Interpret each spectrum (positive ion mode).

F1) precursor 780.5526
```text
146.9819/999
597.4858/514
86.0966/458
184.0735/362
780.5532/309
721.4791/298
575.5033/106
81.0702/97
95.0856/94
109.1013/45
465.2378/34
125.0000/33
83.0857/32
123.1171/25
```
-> Ion C42H80NNaO8P+, likely [M+Na]+ of C42H80NO8P; structure open. (p = 0.99). It comes off at 5.4 min.

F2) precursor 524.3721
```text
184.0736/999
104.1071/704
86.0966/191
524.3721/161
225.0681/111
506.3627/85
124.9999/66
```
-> Level 3: LPC 18:0 | C26H54NO7P | [M+H]+. Branching and the place of the chain on the backbone are not determined. It comes off at 5.4 min.

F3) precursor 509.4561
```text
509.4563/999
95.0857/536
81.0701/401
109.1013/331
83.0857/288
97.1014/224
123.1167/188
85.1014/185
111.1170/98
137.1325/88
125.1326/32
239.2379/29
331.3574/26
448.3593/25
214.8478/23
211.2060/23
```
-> Tentative composition C32H61O4+. (p = 0.81). It comes off at 5.5 min.

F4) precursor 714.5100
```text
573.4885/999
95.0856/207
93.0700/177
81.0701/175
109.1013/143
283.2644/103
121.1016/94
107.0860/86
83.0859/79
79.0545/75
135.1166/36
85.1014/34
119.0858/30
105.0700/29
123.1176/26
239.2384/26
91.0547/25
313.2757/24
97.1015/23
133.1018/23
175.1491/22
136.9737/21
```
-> Level 3: PE 34:3 | C39H72NO8P | [M+H]+. Sum composition; the individual chains are not resolved. It comes off at 5.5 min.

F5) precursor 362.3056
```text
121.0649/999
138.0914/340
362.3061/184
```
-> Ion formula C23H40NO2+; adduct and structure open. Likely class: Phenols. (p = 1.00). It comes off at 5.6 min.

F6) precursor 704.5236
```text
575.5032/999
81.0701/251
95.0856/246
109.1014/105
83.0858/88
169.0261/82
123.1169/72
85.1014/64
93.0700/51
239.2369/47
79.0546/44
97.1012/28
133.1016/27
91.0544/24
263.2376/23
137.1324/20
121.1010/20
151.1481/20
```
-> Ion formula C38H75NO8P+; adduct and structure open. (p = 1.00). It comes off at 5.7 min.

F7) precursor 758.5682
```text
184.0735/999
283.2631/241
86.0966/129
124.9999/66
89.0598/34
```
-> PC 34:2, C42H80NO8P, [M+H]+; phosphatidylcholine by its class-specific fragments. It comes off at 5.7 min.

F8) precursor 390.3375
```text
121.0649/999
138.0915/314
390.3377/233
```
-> Ion C25H44NO2+, likely [M+H]+ of C25H43NO2; structure open. (p = 0.99). It comes off at 5.7 min.

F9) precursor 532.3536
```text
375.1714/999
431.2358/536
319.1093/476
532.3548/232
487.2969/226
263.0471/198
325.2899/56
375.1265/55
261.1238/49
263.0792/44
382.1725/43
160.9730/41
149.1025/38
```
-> No confident match or formula. It comes off at 5.8 min.

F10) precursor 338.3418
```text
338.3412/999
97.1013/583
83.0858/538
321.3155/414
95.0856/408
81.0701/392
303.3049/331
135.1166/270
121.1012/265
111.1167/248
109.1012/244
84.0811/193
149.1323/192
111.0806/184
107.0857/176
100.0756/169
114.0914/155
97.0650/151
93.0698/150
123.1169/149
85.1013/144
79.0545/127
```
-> Ion formula C22H44NO+; adduct and structure open. (p = 1.00). It comes off at 5.8 min.

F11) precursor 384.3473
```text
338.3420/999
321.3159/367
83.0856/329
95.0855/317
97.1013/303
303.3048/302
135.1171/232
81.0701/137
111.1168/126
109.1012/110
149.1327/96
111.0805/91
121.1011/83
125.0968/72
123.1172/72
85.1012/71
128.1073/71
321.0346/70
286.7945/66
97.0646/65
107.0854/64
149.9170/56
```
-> Ion C23H46NO3+, likely [M+H]+ of C23H45NO3; structure open. (p = 0.95). It comes off at 5.8 min.
Possible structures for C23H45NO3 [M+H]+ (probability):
- 23-amino-23-oxotricosanoic acid, NC(=O)CCCCCCCCCCCCCCCCCCCCCC(=O)O, p=0.14
- something else, p=0.86

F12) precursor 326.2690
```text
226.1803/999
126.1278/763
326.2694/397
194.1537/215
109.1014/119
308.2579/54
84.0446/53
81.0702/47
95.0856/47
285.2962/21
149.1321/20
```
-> Ion C19H36NO3+, likely [M+H]+ of C19H35NO3; structure open. (p = 0.89). It comes off at 5.9 min.

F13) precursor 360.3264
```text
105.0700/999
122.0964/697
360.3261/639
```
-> Ion C24H42NO+, likely [M+H]+ of C24H41NO; structure open. (p = 1.00). It comes off at 5.9 min.
Possible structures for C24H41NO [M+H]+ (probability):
- C16 0 N-Acyl 2-phenylethylamine, CCCCCCCCCCCCCCCC(=O)NCCc1ccccc1, p=0.30
- something else, p=0.70

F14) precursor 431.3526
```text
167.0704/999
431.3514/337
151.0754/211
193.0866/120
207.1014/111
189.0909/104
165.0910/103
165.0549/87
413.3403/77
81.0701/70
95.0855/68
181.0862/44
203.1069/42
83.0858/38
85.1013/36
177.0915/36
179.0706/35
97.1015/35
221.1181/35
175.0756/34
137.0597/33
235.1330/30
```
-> Ion formula C28H47O3+; adduct and structure open. (p = 0.99). It comes off at 5.9 min.

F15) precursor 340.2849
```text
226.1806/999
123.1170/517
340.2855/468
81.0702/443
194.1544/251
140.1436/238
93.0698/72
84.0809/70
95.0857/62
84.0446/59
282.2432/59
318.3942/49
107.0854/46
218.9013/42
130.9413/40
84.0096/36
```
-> Ion formula C20H38NO3+; adduct and structure open. (p = 1.00). It comes off at 5.9 min.

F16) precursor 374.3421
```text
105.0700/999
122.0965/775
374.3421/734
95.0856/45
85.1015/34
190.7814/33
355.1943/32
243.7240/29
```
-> Ion C25H44NO+, likely [M+H]+ of C25H43NO; structure open. Likely class: Fatty Acyls. (p = 0.98). It comes off at 6.0 min.

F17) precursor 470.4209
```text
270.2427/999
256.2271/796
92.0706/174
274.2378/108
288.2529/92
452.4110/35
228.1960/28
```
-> Ion formula C28H56NO4+; adduct and structure open. Likely class: Fatty Acyls. (p = 1.00). It comes off at 6.1 min.

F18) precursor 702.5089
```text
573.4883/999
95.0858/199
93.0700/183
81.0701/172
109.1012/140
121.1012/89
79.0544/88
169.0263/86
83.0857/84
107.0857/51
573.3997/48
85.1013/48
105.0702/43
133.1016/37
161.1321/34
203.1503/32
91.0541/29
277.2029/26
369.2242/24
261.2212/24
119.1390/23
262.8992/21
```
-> Ion formula C38H73NO8P+; adduct and structure open. (p = 0.99). It comes off at 6.2 min.

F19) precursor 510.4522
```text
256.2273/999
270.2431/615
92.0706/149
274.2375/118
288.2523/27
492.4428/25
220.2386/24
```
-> Tentative composition C31H60NO4+. (p = 0.83). It comes off at 6.3 min.

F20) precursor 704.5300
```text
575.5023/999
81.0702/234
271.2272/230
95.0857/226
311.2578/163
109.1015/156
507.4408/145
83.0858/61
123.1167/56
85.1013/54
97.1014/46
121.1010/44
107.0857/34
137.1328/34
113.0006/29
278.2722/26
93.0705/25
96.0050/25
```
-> Lipid: MGDG 13:0_16:1 (C38H70O10, [M+NH4]+). It comes off at 6.3 min.

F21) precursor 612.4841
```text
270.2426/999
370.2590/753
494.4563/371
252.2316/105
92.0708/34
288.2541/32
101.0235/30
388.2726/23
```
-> Ion C35H66NO7+, likely [M+H]+ of C35H65NO7; structure open. (p = 0.99). It comes off at 6.3 min.

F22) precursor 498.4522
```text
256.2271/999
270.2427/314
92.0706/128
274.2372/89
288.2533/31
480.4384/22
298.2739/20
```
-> Ion formula C30H60NO4+; adduct and structure open. (p = 1.00). It comes off at 6.4 min.

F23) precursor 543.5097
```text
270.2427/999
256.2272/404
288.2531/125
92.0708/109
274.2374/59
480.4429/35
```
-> Tentative composition C32H67N2O4+. (p = 0.84). It comes off at 6.4 min.

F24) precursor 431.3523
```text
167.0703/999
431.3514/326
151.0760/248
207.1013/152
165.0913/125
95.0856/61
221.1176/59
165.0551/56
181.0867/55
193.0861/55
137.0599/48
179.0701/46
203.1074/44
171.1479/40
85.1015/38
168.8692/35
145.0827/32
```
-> Tentative composition C28H47O3+. (p = 0.72). It comes off at 6.5 min.

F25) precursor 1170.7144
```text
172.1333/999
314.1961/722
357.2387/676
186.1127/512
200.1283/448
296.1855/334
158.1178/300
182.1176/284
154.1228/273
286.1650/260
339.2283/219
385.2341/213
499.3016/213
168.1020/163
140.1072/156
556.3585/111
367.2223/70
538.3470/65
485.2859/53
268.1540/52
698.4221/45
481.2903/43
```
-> Ion C57H100N7O18+, likely [M+NH4]+ of C57H96N6O18; structure open. (p = 0.95). It comes off at 6.7 min.
Possible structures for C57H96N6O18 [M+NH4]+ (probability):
- Cereulide, CC(C)CC1OC(=O)C(C(C)C)N=C(O)C(C(C)C)OC(=O)C(C)N=C(O)C(CC(C)C)OC(=O)C(C(C)C)N=C(O)C(C(C)C)OC(=O)C(C)N=C(O)C(CC(C)C)OC(=O)C(C(C)C)N=C(O)C(C(C)C)OC(=O)C(C)N=C1O, p=0.30
- something else, p=0.70

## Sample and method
Source: Bacillus cereus
MS platform: Q Exactive
Preparation in this study: Solid LB culture, 48 h; LC-MS/MS on a Q Exactive.
Sample: time: 48 h; strain: AH187; medium: LB agar
Dataset: Baccereus
